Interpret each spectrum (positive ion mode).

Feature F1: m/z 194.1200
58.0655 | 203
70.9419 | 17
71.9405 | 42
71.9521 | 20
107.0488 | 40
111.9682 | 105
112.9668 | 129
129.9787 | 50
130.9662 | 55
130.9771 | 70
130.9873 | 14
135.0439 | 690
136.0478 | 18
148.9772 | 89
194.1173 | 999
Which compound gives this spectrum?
Not annotated. tR 8.6 min.

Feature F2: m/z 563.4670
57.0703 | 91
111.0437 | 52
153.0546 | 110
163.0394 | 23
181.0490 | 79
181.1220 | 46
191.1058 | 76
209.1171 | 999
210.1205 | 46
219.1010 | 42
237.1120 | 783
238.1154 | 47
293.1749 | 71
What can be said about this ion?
Composition C35H63O5+; not identified further. (p = 0.98). tR 10.4 min.
Peak assignments: 57.0703: C4H9+ | 111.0437: C6H7O2+ | 153.0546: C8H9O3+ | 181.0490: C9H9O4+ | 181.1220: C11H17O2+ | 191.1058: C12H15O2+ | 209.1171: C12H17O3+ | 219.1010: C13H15O3+ | 237.1120: C13H17O4+ | 293.1749: C17H25O4+

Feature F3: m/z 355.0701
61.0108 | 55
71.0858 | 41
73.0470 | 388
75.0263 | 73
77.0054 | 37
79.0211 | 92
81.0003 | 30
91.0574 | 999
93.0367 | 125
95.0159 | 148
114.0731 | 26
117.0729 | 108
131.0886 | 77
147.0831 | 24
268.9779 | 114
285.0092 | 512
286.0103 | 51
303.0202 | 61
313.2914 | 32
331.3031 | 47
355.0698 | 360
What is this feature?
Not annotated. tR 8.3 min.

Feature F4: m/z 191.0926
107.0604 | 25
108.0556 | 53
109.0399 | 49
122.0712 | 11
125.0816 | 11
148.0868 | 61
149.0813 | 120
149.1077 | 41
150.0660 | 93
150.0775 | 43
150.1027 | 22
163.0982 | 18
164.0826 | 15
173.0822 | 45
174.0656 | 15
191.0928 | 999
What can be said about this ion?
Composition C9H11N4O+; not identified further. (p = 1.00). tR 11.7 min.
Peak assignments: 107.0604: C6H7N2+ | 108.0556: C5H6N3+ | 109.0399: C5H5N2O+ | 122.0712: C6H8N3+ | 125.0816: C5H9N4+ | 148.0868: C8H10N3+ | 149.0813: C7H9N4+ | 150.0660: C7H8N3O+ | 163.0982: C8H11N4+ | 164.0826: C8H10N3O+ | 173.0822: C9H9N4+ | 174.0656: C9H8N3O+ | 191.0928: precursor

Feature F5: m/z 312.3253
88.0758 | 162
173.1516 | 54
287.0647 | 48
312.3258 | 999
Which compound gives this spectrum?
Composition C20H42NO+; not identified further. (p = 0.95). tR 9.0 min.
Candidates for C20H41NO [M+H]+, with the chance of each: 4-hexadecylmorpholine, CCCCCCCCCCCCCCCCN1CCOCC1 (0.14) | none of these (0.86)
Peak assignments: 88.0758: C4H10NO+ | 312.3258: precursor

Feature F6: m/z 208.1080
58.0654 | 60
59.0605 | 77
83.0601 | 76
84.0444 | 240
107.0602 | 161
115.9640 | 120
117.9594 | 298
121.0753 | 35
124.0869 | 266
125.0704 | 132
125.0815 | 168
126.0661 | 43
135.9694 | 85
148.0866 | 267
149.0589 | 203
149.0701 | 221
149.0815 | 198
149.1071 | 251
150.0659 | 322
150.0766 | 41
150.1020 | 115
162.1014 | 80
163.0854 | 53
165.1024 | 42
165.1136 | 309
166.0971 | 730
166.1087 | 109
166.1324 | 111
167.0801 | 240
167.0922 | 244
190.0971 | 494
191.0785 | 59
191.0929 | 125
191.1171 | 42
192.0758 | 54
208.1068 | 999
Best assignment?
Tentative composition C10H14N3O2+. (p = 0.73). tR 11.8 min.
Peak assignments: 58.0654: C3H8N+ | 59.0605: C2H7N2+ | 83.0601: C4H7N2+ | 84.0444: C4H6NO+ | 107.0602: C6H7N2+ | 121.0753: C7H9N2+ | 124.0869: C6H10N3+ | 125.0704: C6H9N2O+ | 126.0661: C5H8N3O+ | 148.0866: C8H10N3+ | 149.0589: C9H9O2+ | 149.0701: C8H9N2O+ | 149.1071: C9H13N2+ | 150.0659: C7H8N3O+ | 150.1020: C8H12N3+ | 165.1024: C9H13N2O+ | 166.0971: C8H12N3O+ | 190.0971: C10H12N3O+ | 192.0758: C9H10N3O2+ | 208.1068: precursor

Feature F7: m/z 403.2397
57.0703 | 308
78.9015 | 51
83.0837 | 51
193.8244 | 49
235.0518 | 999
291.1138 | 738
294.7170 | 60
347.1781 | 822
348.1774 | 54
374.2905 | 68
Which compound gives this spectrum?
Likely formula C24H35O3P ([M+H]+, ion C24H36O3P+). Class: Benzene and substituted derivatives. (p = 0.97). tR 9.1 min.
Candidates for C24H35O3P [M+H]+, with the chance of each: CC(C)(C)c1ccc(OP(O)Oc2ccc(C(C)(C)C)cc2C(C)(C)C)cc1 (0.12) | CC(C)(C)c1ccc(OP(O)Oc2ccccc2C(C)(C)C)c(C(C)(C)C)c1 (0.09) | CCCCOP(Oc1ccc(C(C)(C)C)cc1)Oc1ccc(C(C)(C)C)cc1 (in silico) (0.04) | none of these (0.75)
Peak assignments: 57.0703: C4H9+ | 235.0518: C12H12O3P+ | 291.1138: C16H20O3P+ | 347.1781: C20H28O3P+

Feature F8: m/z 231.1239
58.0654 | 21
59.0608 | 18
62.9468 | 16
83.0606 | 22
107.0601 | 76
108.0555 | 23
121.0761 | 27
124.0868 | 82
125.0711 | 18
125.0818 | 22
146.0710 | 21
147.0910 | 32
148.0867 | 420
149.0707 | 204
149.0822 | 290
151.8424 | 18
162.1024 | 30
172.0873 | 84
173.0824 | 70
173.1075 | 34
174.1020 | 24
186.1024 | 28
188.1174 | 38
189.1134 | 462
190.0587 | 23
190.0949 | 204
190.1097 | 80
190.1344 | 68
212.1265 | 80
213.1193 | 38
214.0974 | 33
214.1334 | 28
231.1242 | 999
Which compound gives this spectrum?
Composition C12H15N4O+; not identified further. (p = 0.99). tR 11.8 min.
Peak assignments: 58.0654: C3H8N+ | 83.0606: C4H7N2+ | 107.0601: C6H7N2+ | 108.0555: C5H6N3+ | 121.0761: C7H9N2+ | 124.0868: C6H10N3+ | 125.0818: C5H9N4+ | 146.0710: C8H8N3+ | 147.0910: C9H11N2+ | 148.0867: C8H10N3+ | 149.0707: C8H9N2O+ | 149.0822: C7H9N4+ | 162.1024: C9H12N3+ | 172.0873: C10H10N3+ | 173.0824: C9H9N4+ | 173.1075: C11H13N2+ | 174.1020: C10H12N3+ | 186.1024: C11H12N3+ | 188.1174: C11H14N3+ | 189.1134: C10H13N4+ | 190.1097: C11H14N2O+• | 214.0974: C12H12N3O+ | 231.1242: precursor

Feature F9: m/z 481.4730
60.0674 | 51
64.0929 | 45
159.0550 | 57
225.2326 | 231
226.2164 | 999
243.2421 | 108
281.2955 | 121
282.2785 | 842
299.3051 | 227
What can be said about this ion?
Likely formula C30H60N2O2 ([M+H]+, ion C30H61N2O2+). (p = 0.95). tR 9.8 min.
Candidates for C30H60N2O2 [M+H]+, with the chance of each: CCCCCCCCCCCCCCCC(=O)NCCNC(=O)CCCCCCCCCCC (in silico) (0.18) | none of these (0.82)
Peak assignments: 225.2326: C14H29N2+ | 226.2164: C14H28NO+ | 243.2421: C14H31N2O+ | 281.2955: C18H37N2+ | 282.2785: C18H36NO+ | 299.3051: C18H39N2O+

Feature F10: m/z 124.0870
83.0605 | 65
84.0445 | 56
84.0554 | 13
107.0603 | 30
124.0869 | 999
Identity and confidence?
Composition C6H10N3+; not identified further. Class: Diazines. (p = 1.00). tR 9.4 min.
Peak assignments: 83.0605: C4H7N2+ | 84.0554: C3H6N3+ | 107.0603: C6H7N2+ | 124.0869: precursor

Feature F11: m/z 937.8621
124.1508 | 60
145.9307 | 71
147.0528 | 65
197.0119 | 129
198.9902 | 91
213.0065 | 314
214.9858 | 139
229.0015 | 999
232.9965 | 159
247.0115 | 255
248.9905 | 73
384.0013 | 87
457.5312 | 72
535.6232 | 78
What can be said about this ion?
Unknown. tR 10.7 min.

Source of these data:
Acquired on: Q Exactive
Preparation in this study: Stool extracted with methanol-water (1:1); LC-MS/MS on Q Exactive, C18 reverse phase column, positive mode, sulfa drug internal standards.
Material: six sulfonamide standard mix
Method: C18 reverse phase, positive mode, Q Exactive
Run type: standard
Study: ONR Primary - Stool
MassIVE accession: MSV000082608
